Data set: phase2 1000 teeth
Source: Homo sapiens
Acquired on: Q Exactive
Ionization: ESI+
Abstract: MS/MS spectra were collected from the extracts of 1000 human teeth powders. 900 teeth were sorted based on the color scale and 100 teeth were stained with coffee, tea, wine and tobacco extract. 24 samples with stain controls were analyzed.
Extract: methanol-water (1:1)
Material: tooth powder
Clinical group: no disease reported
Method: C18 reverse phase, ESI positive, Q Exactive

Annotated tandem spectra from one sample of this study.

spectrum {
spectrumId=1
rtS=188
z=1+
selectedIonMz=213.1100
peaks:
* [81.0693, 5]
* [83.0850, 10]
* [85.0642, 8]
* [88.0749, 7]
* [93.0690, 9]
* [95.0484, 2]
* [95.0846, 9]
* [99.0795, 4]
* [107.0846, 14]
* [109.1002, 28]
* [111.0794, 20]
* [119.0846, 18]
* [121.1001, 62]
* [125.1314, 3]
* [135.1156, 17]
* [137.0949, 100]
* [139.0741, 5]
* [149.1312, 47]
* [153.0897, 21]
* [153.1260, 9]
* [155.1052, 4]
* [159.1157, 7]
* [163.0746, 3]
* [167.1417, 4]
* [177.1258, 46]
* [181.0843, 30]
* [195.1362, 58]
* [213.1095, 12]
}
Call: Composition C11H17O4+; not identified further.
Peak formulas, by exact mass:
- 213.1095 C11H17O4+ (precursor)
- 181.0843 C10H13O3+ (CH4O lost)
- 155.1052 C9H15O2+ (C2H2O2 lost)
- 153.0897 C9H13O2+ (C2H4O2 lost)
- 139.0741 C8H11O2+ (C3H6O2 lost)
- 137.0949 C9H13O+ (C2H4O3 lost)
- 135.1156 C10H15+ (CH2O4 lost)
- 121.1001 C9H13+ (C2H4O4 lost)
- 119.0846 C9H11+ (C2H6O4 lost)
- 111.0794 C7H11O+ (C4H6O3 lost)
- 109.1002 C8H13+ (C3H4O4 lost)
- 107.0846 C8H11+ (C3H6O4 lost)
- 95.0846 C7H11+ (C4H6O4 lost)
- 93.0690 C7H9+ (C4H8O4 lost)
- 85.0642 C5H9O+ (C6H8O3 lost)
- 83.0850 C6H11+ (C5H6O4 lost)
- 81.0693 C6H9+ (C5H8O4 lost)

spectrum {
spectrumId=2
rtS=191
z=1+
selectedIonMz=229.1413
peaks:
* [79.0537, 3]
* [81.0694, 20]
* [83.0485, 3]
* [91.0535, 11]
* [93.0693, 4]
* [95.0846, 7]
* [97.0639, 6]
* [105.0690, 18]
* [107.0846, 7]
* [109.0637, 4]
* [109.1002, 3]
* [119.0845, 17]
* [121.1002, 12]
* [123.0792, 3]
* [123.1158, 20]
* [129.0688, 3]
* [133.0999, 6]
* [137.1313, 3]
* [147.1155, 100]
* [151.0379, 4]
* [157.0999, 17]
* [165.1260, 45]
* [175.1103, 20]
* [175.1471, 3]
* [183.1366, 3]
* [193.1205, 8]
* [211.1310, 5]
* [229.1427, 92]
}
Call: [M+H]+ of C12H20O4. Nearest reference: FA 12:2;O2; the fit is partial. Compound class: fatty acid.
Peak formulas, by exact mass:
- 229.1427 C12H21O4+ (precursor)
- 193.1205 C12H17O2+ (2 H2O lost)
- 183.1366 C11H19O2+ (CH2O2 lost)
- 175.1103 C12H15O+ (3 H2O lost)
- 165.1260 C11H17O+ (CH2O2 + H2O lost)
- 157.0999 C12H13+ (H8O4 lost)
- 147.1155 C11H15+ (CH6O4 lost)
- 137.1313 C10H17+ (C2H4O4 lost)
- 133.0999 C10H13+ (C2H8O4 lost)
- 129.0688 C10H9+ (C2H12O4 lost)
- 123.1158 C9H15+ (C3H6O4 lost)
- 123.0792 C8H11O+ (C4H10O3 lost)
- 121.1002 C9H13+ (C3H8O4 lost)
- 119.0845 C9H11+ (C3H10O4 lost)
- 109.1002 C8H13+ (C4H8O4 lost)
- 109.0637 C7H9O+ (C5H12O3 lost)
- 107.0846 C8H11+ (C4H10O4 lost)
- 105.0690 C8H9+ (C4H12O4 lost)
- 97.0639 C6H9O+ (C6H12O3 lost)
- 95.0846 C7H11+ (C5H10O4 lost)
- 93.0693 C7H9+ (C5H12O4 lost)
- 91.0535 C7H7+ (C5H14O4 lost)
- 83.0485 C5H7O+ (C7H14O3 lost)
- 81.0694 C6H9+ (C6H12O4 lost)
- 79.0537 C6H7+ (C6H14O4 lost)

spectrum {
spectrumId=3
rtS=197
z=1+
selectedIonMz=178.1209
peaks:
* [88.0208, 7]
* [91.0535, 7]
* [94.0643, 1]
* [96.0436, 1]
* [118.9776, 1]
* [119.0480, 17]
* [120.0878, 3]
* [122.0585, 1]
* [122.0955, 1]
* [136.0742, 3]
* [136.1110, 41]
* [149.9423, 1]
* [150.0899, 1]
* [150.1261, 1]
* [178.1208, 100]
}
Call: C11H16NO+; most likely C11H15NO as [M+H]+. No structure assigned.
Peak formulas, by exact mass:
- 178.1208 C11H16NO+ (precursor)
- 136.1110 C9H14N+ (C2H2O lost)
- 136.0742 C8H10NO+ (C3H6 lost)
- 119.0480 C8H7O+ (C3H9N lost)
- 91.0535 C7H7+ (C4H9NO lost)
